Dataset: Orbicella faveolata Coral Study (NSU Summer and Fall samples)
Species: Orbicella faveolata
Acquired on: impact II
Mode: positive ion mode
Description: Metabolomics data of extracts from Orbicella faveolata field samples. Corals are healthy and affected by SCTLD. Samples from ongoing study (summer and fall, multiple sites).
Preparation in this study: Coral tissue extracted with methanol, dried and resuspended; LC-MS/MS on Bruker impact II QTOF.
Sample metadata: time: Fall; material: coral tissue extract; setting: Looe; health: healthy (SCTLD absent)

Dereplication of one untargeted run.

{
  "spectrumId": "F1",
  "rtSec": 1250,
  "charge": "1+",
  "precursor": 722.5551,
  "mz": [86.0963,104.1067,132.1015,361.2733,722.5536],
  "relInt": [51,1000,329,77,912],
  "ion": ["C5H12N+","C5H14NO+","C6H14NO2+","C23H37O3+","precursor"]
}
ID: C42H76NO8+; most likely C42H75NO8 as [M+H]+. No structure assigned. Likely class: Glycerolipids. Estimated probability 0.97.

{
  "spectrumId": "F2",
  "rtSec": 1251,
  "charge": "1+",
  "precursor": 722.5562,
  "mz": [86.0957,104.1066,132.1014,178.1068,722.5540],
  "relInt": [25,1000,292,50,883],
  "ion": ["","C5H14NO+","C6H14NO2+","C7H16NO4+","precursor"]
}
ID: C42H76NO8+; most likely C42H75NO8 as [M+H]+. No structure assigned. Likely class: Glycerolipids. Estimated probability 0.98.

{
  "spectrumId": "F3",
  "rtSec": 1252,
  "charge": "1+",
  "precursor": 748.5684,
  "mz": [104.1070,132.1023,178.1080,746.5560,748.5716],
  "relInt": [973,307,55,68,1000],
  "ion": ["C5H14NO+","C6H14NO2+","","","precursor"]
}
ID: Best ion formula, uncertain: C44H78NO8+.

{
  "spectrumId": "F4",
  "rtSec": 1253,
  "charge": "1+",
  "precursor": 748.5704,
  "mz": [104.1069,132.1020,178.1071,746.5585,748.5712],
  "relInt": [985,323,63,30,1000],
  "ion": ["C5H14NO+","C6H14NO2+","C7H16NO4+","","precursor"]
}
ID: Best ion formula, uncertain: C44H78NO8+.

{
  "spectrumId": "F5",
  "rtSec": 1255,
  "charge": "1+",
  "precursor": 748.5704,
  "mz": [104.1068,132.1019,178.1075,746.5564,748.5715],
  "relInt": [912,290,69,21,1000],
  "ion": ["C5H14NO+","C6H14NO2+","C7H16NO4+","","precursor"]
}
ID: Best ion formula, uncertain: C44H78NO8+.

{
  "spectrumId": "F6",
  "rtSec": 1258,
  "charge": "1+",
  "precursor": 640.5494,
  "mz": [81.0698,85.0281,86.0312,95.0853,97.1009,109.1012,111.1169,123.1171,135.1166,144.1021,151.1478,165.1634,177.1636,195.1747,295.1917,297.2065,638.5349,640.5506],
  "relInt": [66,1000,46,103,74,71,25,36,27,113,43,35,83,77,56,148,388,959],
  "ion": ["C6H9+","C4H5O2+","","C7H11+","C7H13+","C8H13+","","","","","C11H19+","","C13H21+","","","C20H27NO+•","","precursor"]
}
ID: The ion is best explained as C38H74NO6+.

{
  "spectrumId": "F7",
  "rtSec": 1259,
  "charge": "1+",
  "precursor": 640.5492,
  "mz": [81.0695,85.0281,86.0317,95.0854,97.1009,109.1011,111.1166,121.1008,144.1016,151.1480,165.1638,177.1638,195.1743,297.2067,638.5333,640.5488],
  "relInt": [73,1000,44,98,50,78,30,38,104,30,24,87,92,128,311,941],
  "ion": ["C6H9+","C4H5O2+","","C7H11+","C7H13+","C8H13+","","","","","","C13H21+","C13H23O+","C20H27NO+•","","precursor"]
}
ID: The ion is best explained as C38H74NO6+.

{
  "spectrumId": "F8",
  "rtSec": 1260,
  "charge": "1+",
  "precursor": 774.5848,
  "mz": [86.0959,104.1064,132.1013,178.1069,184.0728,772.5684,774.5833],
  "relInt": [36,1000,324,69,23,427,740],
  "ion": ["","C5H14NO+","C6H14NO2+","C7H16NO4+","","","precursor"]
}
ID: Best ion formula, uncertain: C46H80NO8+.

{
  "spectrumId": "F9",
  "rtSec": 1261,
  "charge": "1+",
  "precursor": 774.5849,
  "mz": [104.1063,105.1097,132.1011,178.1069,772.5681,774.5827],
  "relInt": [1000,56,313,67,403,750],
  "ion": ["C5H14NO+","","C6H14NO2+","C7H16NO4+","","precursor"]
}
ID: Best ion formula, uncertain: C46H80NO8+.

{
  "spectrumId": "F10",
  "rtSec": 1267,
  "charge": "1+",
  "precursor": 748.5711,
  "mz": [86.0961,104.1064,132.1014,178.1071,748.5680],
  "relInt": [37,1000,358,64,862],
  "ion": ["","C5H14NO+","C6H14NO2+","C7H16NO4+","precursor"]
}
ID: Best ion formula, uncertain: C44H78NO8+.

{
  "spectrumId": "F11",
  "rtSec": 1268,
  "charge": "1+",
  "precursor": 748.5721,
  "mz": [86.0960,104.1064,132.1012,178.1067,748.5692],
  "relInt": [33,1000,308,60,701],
  "ion": ["","C5H14NO+","C6H14NO2+","C7H16NO4+","precursor"]
}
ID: Best ion formula, uncertain: C44H78NO8+.

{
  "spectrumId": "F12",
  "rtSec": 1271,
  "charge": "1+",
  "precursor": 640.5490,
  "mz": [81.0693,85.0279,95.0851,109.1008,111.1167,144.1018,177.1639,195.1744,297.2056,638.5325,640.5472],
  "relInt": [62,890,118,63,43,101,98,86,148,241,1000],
  "ion": ["C6H9+","C4H5O2+","C7H11+","C8H13+","C8H15+","","C13H21+","C13H23O+","C17H29O4+","","precursor"]
}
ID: Level 4: C38H74NO6+.

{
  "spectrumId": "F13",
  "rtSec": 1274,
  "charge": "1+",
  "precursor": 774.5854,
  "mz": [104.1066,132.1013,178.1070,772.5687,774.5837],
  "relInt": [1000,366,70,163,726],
  "ion": ["C5H14NO+","C6H14NO2+","C7H16NO4+","","precursor"]
}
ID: Best ion formula, uncertain: C46H80NO8+.

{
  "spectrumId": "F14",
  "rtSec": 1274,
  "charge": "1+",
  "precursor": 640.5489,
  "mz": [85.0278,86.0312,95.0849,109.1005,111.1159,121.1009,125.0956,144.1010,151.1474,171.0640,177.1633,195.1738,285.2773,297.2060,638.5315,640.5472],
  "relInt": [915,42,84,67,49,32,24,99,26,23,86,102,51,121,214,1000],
  "ion": ["C4H5O2+","","C7H11+","C8H13+","C8H15+","","","","","","C13H21+","C13H23O+","C18H37O2+","C17H29O4+","","precursor"]
}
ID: The ion is best explained as C38H74NO6+.

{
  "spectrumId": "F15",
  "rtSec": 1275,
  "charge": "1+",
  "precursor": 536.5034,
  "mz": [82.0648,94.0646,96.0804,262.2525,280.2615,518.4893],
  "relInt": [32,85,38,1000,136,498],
  "ion": ["","C6H8N+","","C18H32N+","C18H34NO+","C34H64NO2+ (H2O lost)"]
}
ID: C34H66NO3+; most likely C34H65NO3 as [M+H]+. No structure assigned. Estimated probability 0.96.

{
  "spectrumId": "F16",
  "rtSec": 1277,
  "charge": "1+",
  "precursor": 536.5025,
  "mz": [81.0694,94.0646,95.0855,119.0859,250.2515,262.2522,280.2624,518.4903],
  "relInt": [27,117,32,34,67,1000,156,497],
  "ion": ["","C6H8N+","","","C17H32N+","C18H32N+","C18H34NO+","C34H64NO2+ (H2O lost)"]
}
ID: C34H66NO3+; most likely C34H65NO3 as [M+H]+. No structure assigned. Estimated probability 0.95.

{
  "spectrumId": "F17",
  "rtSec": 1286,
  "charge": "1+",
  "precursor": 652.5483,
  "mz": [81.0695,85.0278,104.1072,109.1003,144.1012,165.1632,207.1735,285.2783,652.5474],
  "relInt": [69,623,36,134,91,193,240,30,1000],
  "ion": ["C6H9+","C4H5O2+","","C8H13+","","C12H21+","C14H23O+","C18H37O2+","precursor"]
}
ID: Formula only (level 4): ion C39H74NO6+; adduct uncertain.

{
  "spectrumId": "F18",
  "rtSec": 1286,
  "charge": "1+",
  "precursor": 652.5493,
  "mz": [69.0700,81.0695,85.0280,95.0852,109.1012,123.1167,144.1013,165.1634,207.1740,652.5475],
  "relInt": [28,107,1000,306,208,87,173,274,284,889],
  "ion": ["","C6H9+","C4H5O2+","C7H11+","C8H13+","C9H15+","","C12H21+","C14H23O+","precursor"]
}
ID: Level 4: C39H74NO6+.
